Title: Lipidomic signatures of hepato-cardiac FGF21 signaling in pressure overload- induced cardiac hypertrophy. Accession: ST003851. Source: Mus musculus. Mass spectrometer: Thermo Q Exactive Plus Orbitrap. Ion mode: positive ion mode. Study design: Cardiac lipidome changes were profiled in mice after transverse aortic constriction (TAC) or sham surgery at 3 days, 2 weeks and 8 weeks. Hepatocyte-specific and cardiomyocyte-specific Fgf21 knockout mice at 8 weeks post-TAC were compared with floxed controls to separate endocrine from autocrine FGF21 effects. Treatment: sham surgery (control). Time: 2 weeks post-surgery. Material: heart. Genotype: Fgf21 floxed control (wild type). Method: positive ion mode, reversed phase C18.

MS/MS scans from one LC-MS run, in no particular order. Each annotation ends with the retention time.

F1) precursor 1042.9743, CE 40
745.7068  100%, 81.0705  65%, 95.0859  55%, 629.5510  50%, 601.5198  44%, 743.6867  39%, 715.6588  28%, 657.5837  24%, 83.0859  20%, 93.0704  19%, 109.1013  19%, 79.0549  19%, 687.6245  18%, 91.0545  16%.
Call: Tentative composition C67H128NO6+. It comes off at 1054 s.
Assigned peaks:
  745.7068 C49H93O4+
  715.6588 C47H87O4+
  657.5837 C43H77O4+
  629.5510 C41H73O4+
  601.5198 C39H69O4+
  109.1013 C8H13+
  95.0859 C7H11+
  93.0704 C7H9+
  91.0545 C7H7+
  83.0859 C6H11+
  81.0705 C6H9+
  79.0549 C6H7+

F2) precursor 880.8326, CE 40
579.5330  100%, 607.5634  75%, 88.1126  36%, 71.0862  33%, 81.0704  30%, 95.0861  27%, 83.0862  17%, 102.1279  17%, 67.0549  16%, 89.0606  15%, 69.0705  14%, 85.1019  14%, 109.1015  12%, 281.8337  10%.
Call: Ion formula C55H110NO6+; adduct and structure open. Class: Glycerolipids. Estimated probability 1.00. It comes off at 1018 s.
Assigned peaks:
  579.5330 C37H71O4+
  109.1015 C8H13+
  95.0861 C7H11+
  85.1019 C6H13+
  83.0862 C6H11+
  81.0704 C6H9+
  71.0862 C5H11+
  69.0705 C5H9+
  67.0549 C5H7+

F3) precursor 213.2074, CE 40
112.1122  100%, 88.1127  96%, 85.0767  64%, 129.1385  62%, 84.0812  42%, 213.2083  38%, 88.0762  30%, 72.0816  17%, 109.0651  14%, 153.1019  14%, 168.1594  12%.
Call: Ion formula C11H25N4+; adduct and structure open. Estimated probability 0.93. It comes off at 1144 s.
Assigned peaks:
  213.2083 precursor
  129.1385 C7H17N2+
  112.1122 C7H14N+
  88.1127 C5H14N+
  85.0767 C4H9N2+
  84.0812 C5H10N+
  72.0816 C4H10N+

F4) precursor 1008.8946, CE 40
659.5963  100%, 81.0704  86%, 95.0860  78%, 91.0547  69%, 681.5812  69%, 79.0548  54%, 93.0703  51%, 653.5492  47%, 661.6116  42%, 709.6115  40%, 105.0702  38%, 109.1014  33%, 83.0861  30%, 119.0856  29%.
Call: Level 3: TG 62:6 | C65H114O6 | [M+NH4]+. It comes off at 1005 s.
Assigned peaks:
  709.6115 C47H81O4+
  681.5812 C45H77O4+
  661.6116 C43H81O4+
  659.5963 C43H79O4+
  653.5492 C43H73O4+
  119.0856 C9H11+
  109.1014 C8H13+
  105.0702 C8H9+
  95.0860 C7H11+
  93.0703 C7H9+
  91.0547 C7H7+
  83.0861 C6H11+
  81.0704 C6H9+
  79.0548 C6H7+

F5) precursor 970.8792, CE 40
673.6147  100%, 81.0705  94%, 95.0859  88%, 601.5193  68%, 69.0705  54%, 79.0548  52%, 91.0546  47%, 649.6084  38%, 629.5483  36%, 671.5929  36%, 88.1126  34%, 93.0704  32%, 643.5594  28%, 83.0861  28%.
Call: Ion formula C62H116NO6+; adduct and structure open. Estimated probability 0.92. It comes off at 1014 s.
Assigned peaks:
  673.6147 C44H81O4+
  643.5594 C41H73NO4+•
  629.5483 C41H73O4+
  601.5193 C39H69O4+
  95.0859 C7H11+
  93.0704 C7H9+
  91.0546 C7H7+
  83.0861 C6H11+
  81.0705 C6H9+
  79.0548 C6H7+
  69.0705 C5H9+

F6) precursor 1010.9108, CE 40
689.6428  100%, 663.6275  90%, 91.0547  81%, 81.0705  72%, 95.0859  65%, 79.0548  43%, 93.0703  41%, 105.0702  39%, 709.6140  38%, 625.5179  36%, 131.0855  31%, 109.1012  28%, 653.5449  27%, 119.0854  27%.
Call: Tentative composition C65H120NO6+. It comes off at 1023 s.
Assigned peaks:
  709.6140 C47H81O4+
  689.6428 C45H85O4+
  663.6275 C43H83O4+
  625.5179 C41H69O4+
  131.0855 C10H11+
  119.0854 C9H11+
  109.1012 C8H13+
  105.0702 C8H9+
  95.0859 C7H11+
  93.0703 C7H9+
  91.0547 C7H7+
  81.0705 C6H9+
  79.0548 C6H7+

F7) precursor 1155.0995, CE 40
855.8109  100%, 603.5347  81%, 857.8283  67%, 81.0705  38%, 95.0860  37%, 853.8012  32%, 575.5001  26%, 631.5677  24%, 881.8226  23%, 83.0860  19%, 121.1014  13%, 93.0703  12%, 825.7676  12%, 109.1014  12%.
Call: Ion formula C75H144NO6+; adduct and structure open. Class: Glycerolipids. Estimated probability 0.92. It comes off at 1093 s.
Assigned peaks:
  881.8226 C58H107NO4+•
  855.8109 C56H105NO4+•
  853.8012 C57H105O4+
  825.7676 C55H101O4+
  121.1014 C9H13+
  109.1014 C8H13+
  95.0860 C7H11+
  93.0703 C7H9+
  83.0860 C6H11+
  81.0705 C6H9+

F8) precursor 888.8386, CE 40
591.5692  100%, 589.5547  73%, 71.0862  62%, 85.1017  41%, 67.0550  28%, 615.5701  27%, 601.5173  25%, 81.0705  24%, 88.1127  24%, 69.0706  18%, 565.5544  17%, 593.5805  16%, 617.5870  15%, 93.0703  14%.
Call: Ion formula C57H110NO5+; adduct and structure open. Class: Glycerolipids. Estimated probability 0.92. It comes off at 1010 s.
Assigned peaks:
  617.5870 C41H77O3+
  615.5701 C41H75O3+
  591.5692 C39H75O3+
  589.5547 C39H73O3+
  565.5544 C37H73O3+
  93.0703 C7H9+
  85.1017 C6H13+
  81.0705 C6H9+
  71.0862 C5H11+
  69.0706 C5H9+
  67.0550 C5H7+

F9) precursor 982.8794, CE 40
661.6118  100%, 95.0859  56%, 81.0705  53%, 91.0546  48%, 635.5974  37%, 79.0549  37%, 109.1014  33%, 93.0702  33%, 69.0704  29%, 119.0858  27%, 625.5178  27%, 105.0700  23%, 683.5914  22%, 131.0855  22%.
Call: Tentative composition C63H116NO6+. It comes off at 1012 s.
Assigned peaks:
  661.6118 C43H81O4+
  635.5974 C41H79O4+
  625.5178 C41H69O4+
  131.0855 C10H11+
  119.0858 C9H11+
  109.1014 C8H13+
  105.0700 C8H9+
  95.0859 C7H11+
  93.0702 C7H9+
  91.0546 C7H7+
  81.0705 C6H9+
  79.0549 C6H7+
  69.0704 C5H9+

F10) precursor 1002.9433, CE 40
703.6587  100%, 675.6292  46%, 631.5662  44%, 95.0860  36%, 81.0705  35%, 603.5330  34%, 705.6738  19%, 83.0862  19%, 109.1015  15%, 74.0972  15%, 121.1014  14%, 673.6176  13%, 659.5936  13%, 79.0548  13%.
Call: Ion formula C64H124NO6+; adduct and structure open. Class: Glycerolipids. Estimated probability 0.99. It comes off at 1046 s.
Assigned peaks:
  705.6738 C46H89O4+
  703.6587 C46H87O4+
  675.6292 C44H83O4+
  673.6176 C44H81O4+
  631.5662 C41H75O4+
  603.5330 C39H71O4+
  121.1014 C9H13+
  109.1015 C8H13+
  95.0860 C7H11+
  83.0862 C6H11+
  81.0705 C6H9+
  79.0548 C6H7+

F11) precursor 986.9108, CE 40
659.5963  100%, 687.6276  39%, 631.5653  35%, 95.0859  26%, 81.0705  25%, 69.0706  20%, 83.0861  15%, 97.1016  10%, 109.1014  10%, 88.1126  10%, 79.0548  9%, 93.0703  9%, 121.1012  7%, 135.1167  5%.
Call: Ion formula C63H120NO6+; adduct and structure open. Estimated probability 1.00. It comes off at 1023 s.
Assigned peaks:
  687.6276 C45H83O4+
  659.5963 C43H79O4+
  631.5653 C41H75O4+
  135.1167 C10H15+
  121.1012 C9H13+
  109.1014 C8H13+
  97.1016 C7H13+
  95.0859 C7H11+
  93.0703 C7H9+
  83.0861 C6H11+
  81.0705 C6H9+
  79.0548 C6H7+
  69.0706 C5H9+

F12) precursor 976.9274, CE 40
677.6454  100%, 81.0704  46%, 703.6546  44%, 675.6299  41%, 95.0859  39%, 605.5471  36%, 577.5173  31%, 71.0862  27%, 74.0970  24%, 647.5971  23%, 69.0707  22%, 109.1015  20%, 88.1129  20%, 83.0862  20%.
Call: Ion formula C62H122NO6+; adduct and structure open. Class: Glycerolipids. Estimated probability 0.99. It comes off at 1048 s.
Assigned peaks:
  677.6454 C44H85O4+
  675.6299 C44H83O4+
  647.5971 C42H79O4+
  577.5173 C37H69O4+
  109.1015 C8H13+
  95.0859 C7H11+
  83.0862 C6H11+
  81.0704 C6H9+
  71.0862 C5H11+
  69.0707 C5H9+

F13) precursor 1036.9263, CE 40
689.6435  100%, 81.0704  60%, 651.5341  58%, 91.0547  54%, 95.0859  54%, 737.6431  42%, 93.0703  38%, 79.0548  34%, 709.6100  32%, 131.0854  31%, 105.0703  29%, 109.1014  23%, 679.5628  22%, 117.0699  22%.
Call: Ion formula C67H122NO6+; adduct and structure open. Class: Glycerolipids. Estimated probability 0.99. It comes off at 1023 s.
Assigned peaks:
  737.6431 C49H85O4+
  689.6435 C45H85O4+
  651.5341 C43H71O4+
  131.0854 C10H11+
  117.0699 C9H9+
  109.1014 C8H13+
  105.0703 C8H9+
  95.0859 C7H11+
  93.0703 C7H9+
  91.0547 C7H7+
  81.0704 C6H9+
  79.0548 C6H7+

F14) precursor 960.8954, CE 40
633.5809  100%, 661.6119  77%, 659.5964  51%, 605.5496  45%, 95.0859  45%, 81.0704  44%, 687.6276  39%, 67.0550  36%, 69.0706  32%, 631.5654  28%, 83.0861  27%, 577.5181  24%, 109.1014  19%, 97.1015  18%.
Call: Level 3: TG 58:2 | C61H114O6 | [M+NH4]+. Sum composition; the individual chains are not resolved. It comes off at 1024 s.
Assigned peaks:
  687.6276 C45H83O4+
  661.6119 C43H81O4+
  659.5964 C43H79O4+
  633.5809 C41H77O4+
  631.5654 C41H75O4+
  605.5496 C39H73O4+
  577.5181 C37H69O4+
  109.1014 C8H13+
  97.1015 C7H13+
  95.0859 C7H11+
  83.0861 C6H11+
  81.0704 C6H9+
  69.0706 C5H9+
  67.0550 C5H7+

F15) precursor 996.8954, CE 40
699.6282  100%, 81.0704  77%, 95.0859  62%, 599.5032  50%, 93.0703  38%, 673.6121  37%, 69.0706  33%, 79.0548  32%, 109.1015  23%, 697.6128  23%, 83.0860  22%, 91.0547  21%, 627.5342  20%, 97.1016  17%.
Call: Ion formula C64H118NO6+; adduct and structure open. Class: Glycerolipids. Estimated probability 0.98. It comes off at 1008 s.
Assigned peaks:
  699.6282 C46H83O4+
  697.6128 C46H81O4+
  673.6121 C44H81O4+
  627.5342 C41H71O4+
  599.5032 C39H67O4+
  109.1015 C8H13+
  97.1016 C7H13+
  95.0859 C7H11+
  93.0703 C7H9+
  91.0547 C7H7+
  83.0860 C6H11+
  81.0704 C6H9+
  79.0548 C6H7+
  69.0706 C5H9+

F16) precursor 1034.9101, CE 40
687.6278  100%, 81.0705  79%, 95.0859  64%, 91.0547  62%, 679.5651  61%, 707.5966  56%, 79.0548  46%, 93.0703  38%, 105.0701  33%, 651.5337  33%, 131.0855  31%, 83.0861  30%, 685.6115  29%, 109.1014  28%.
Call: C67H120NO6+; most likely C67H116O6 as [M+NH4]+. No structure assigned. Class: Glycerolipids. Estimated probability 0.94. It comes off at 1006 s.
Assigned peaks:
  707.5966 C47H79O4+
  687.6278 C45H83O4+
  685.6115 C45H81O4+
  679.5651 C45H75O4+
  651.5337 C43H71O4+
  131.0855 C10H11+
  109.1014 C8H13+
  105.0701 C8H9+
  95.0859 C7H11+
  93.0703 C7H9+
  91.0547 C7H7+
  83.0861 C6H11+
  81.0705 C6H9+
  79.0548 C6H7+

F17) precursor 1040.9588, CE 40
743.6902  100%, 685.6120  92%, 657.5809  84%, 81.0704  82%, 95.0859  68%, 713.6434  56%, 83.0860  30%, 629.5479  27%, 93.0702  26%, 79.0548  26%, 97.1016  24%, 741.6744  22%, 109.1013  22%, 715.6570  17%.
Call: Ion formula C67H126NO6+; adduct and structure open. Estimated probability 0.95. It comes off at 1037 s.
Assigned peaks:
  743.6902 C49H91O4+
  741.6744 C49H89O4+
  713.6434 C47H85O4+
  685.6120 C45H81O4+
  657.5809 C43H77O4+
  109.1013 C8H13+
  97.1016 C7H13+
  95.0859 C7H11+
  93.0702 C7H9+
  83.0860 C6H11+
  81.0704 C6H9+
  79.0548 C6H7+

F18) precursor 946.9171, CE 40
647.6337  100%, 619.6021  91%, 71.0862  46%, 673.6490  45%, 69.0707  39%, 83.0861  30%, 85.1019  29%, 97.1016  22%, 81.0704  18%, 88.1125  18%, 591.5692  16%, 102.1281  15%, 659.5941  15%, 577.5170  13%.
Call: Tentative composition C61H120NO5+. It comes off at 1046 s.
Assigned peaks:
  673.6490 C45H85O3+
  647.6337 C43H83O3+
  619.6021 C41H79O3+
  591.5692 C39H75O3+
  97.1016 C7H13+
  85.1019 C6H13+
  83.0861 C6H11+
  81.0704 C6H9+
  71.0862 C5H11+
  69.0707 C5H9+

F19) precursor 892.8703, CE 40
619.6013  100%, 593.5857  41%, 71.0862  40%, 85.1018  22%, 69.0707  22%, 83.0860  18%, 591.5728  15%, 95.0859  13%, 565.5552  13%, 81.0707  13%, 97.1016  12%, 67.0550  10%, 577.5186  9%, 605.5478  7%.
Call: Ion formula C57H114NO5+; adduct and structure open. Class: Glycerolipids. Estimated probability 0.99. It comes off at 1034 s.
Assigned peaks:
  619.6013 C41H79O3+
  593.5857 C39H77O3+
  591.5728 C39H75O3+
  565.5552 C37H73O3+
  97.1016 C7H13+
  95.0859 C7H11+
  85.1018 C6H13+
  83.0860 C6H11+
  81.0707 C6H9+
  71.0862 C5H11+
  69.0707 C5H9+
  67.0550 C5H7+

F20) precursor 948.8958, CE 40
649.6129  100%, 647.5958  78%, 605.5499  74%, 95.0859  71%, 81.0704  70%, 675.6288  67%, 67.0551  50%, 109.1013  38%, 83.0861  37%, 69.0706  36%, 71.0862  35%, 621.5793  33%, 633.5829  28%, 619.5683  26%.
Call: Ion formula C60H118NO6+; adduct and structure open. Class: Glycerolipids. Estimated probability 0.94. It comes off at 1031 s.
Assigned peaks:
  675.6288 C44H83O4+
  649.6129 C42H81O4+
  647.5958 C42H79O4+
  633.5829 C41H77O4+
  619.5683 C40H75O4+
  605.5499 C39H73O4+
  109.1013 C8H13+
  95.0859 C7H11+
  83.0861 C6H11+
  81.0704 C6H9+
  71.0862 C5H11+
  69.0706 C5H9+
  67.0551 C5H7+

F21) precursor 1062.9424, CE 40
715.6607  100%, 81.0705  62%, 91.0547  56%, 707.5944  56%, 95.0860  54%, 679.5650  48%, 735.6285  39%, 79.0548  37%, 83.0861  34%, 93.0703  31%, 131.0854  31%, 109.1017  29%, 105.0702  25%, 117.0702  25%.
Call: C69H124NO6+; most likely C69H120O6 as [M+NH4]+. No structure assigned. Class: Glycerolipids. Estimated probability 0.90. It comes off at 1020 s.
Assigned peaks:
  735.6285 C49H83O4+
  715.6607 C47H87O4+
  679.5650 C45H75O4+
  131.0854 C10H11+
  117.0702 C9H9+
  109.1017 C8H13+
  105.0702 C8H9+
  95.0860 C7H11+
  93.0703 C7H9+
  91.0547 C7H7+
  83.0861 C6H11+
  81.0705 C6H9+
  79.0548 C6H7+

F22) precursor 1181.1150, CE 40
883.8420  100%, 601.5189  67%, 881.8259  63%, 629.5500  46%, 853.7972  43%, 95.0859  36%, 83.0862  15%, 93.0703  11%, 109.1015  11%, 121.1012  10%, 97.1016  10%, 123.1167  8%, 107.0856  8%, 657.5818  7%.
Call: Ion formula C77H146NO6+; adduct and structure open. Estimated probability 0.92. It comes off at 1093 s.
Assigned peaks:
  883.8420 C58H109NO4+•
  881.8259 C58H107NO4+•
  123.1167 C9H15+
  121.1012 C9H13+
  109.1015 C8H13+
  107.0856 C8H11+
  97.1016 C7H13+
  95.0859 C7H11+
  93.0703 C7H9+
  83.0862 C6H11+

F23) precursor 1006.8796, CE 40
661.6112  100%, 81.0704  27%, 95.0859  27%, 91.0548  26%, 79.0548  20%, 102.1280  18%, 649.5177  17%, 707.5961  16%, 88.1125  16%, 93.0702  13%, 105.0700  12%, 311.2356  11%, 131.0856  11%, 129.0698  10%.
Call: Ion formula C65H116NO6+; adduct and structure open. Class: Glycerolipids. Estimated probability 0.99. It comes off at 1006 s.
Assigned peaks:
  707.5961 C47H79O4+
  661.6112 C43H81O4+
  649.5177 C43H69O4+
  131.0856 C10H11+
  129.0698 C10H9+
  105.0700 C8H9+
  95.0859 C7H11+
  93.0702 C7H9+
  91.0548 C7H7+
  81.0704 C6H9+
  79.0548 C6H7+

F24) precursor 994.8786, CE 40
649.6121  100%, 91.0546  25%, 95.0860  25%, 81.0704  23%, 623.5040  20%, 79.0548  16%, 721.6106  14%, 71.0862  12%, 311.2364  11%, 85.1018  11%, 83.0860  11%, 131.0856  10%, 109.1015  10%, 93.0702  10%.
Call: triacylglycerol; TG 61:6; C64H112O6; [M+NH4]+. It comes off at 1012 s.
Assigned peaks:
  721.6106 C48H81O4+
  649.6121 C42H81O4+
  623.5040 C41H67O4+
  311.2364 C22H31O+
  131.0856 C10H11+
  109.1015 C8H13+
  95.0860 C7H11+
  93.0702 C7H9+
  91.0546 C7H7+
  85.1018 C6H13+
  83.0860 C6H11+
  81.0704 C6H9+
  79.0548 C6H7+
  71.0862 C5H11+

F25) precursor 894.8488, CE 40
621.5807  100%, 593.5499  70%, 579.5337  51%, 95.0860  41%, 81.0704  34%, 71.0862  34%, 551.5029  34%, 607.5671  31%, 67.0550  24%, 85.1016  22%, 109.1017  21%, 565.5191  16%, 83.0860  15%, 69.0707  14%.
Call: Ion formula C56H112NO6+; adduct and structure open. Class: Glycerolipids. Estimated probability 1.00. It comes off at 1020 s.
Assigned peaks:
  621.5807 C40H77O4+
  607.5671 C39H75O4+
  593.5499 C38H73O4+
  579.5337 C37H71O4+
  565.5191 C36H69O4+
  551.5029 C35H67O4+
  109.1017 C8H13+
  95.0860 C7H11+
  85.1016 C6H13+
  83.0860 C6H11+
  81.0704 C6H9+
  71.0862 C5H11+
  69.0707 C5H9+
  67.0550 C5H7+

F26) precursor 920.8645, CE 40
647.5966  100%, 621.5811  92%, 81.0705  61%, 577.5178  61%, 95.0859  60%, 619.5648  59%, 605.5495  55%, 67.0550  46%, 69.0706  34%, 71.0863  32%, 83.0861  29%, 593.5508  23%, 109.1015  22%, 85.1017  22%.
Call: [M+NH4]+ of TG 55:1, C58H110O6 (rule-based lipid annotation). It comes off at 1018 s.
Assigned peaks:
  647.5966 C42H79O4+
  621.5811 C40H77O4+
  619.5648 C40H75O4+
  605.5495 C39H73O4+
  593.5508 C38H73O4+
  577.5178 C37H69O4+
  109.1015 C8H13+
  95.0859 C7H11+
  85.1017 C6H13+
  83.0861 C6H11+
  81.0705 C6H9+
  71.0863 C5H11+
  69.0706 C5H9+
  67.0550 C5H7+

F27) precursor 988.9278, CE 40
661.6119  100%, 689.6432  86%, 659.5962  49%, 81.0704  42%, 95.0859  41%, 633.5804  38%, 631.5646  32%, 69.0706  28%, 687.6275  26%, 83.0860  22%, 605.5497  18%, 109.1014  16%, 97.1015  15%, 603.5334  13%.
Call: Level 3: TG 60:2 | C63H118O6 | [M+NH4]+. It comes off at 1038 s.
Assigned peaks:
  689.6432 C45H85O4+
  687.6275 C45H83O4+
  661.6119 C43H81O4+
  659.5962 C43H79O4+
  633.5804 C41H77O4+
  631.5646 C41H75O4+
  605.5497 C39H73O4+
  603.5334 C39H71O4+
  109.1014 C8H13+
  97.1015 C7H13+
  95.0859 C7H11+
  83.0860 C6H11+
  81.0704 C6H9+
  69.0706 C5H9+

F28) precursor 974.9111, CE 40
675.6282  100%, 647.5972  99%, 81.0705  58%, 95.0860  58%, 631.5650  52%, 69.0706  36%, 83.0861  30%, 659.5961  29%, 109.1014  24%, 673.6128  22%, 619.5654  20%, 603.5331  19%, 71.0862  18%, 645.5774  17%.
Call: [M+NH4]+ of TG 59:2, C62H116O6 (rule-based lipid annotation). It comes off at 1031 s.
Assigned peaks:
  675.6282 C44H83O4+
  673.6128 C44H81O4+
  659.5961 C43H79O4+
  647.5972 C42H79O4+
  631.5650 C41H75O4+
  619.5654 C40H75O4+
  603.5331 C39H71O4+
  109.1014 C8H13+
  95.0860 C7H11+
  83.0861 C6H11+
  81.0705 C6H9+
  71.0862 C5H11+
  69.0706 C5H9+

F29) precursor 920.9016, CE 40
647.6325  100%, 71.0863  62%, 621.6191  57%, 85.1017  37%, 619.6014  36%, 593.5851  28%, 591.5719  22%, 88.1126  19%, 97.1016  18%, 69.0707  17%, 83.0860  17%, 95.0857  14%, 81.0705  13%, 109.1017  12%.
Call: Tentative composition C59H118NO5+. It comes off at 1047 s.
Assigned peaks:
  647.6325 C43H83O3+
  621.6191 C41H81O3+
  619.6014 C41H79O3+
  593.5851 C39H77O3+
  591.5719 C39H75O3+
  109.1017 C8H13+
  97.1016 C7H13+
  95.0857 C7H11+
  85.1017 C6H13+
  83.0860 C6H11+
  81.0705 C6H9+
  71.0863 C5H11+
  69.0707 C5H9+
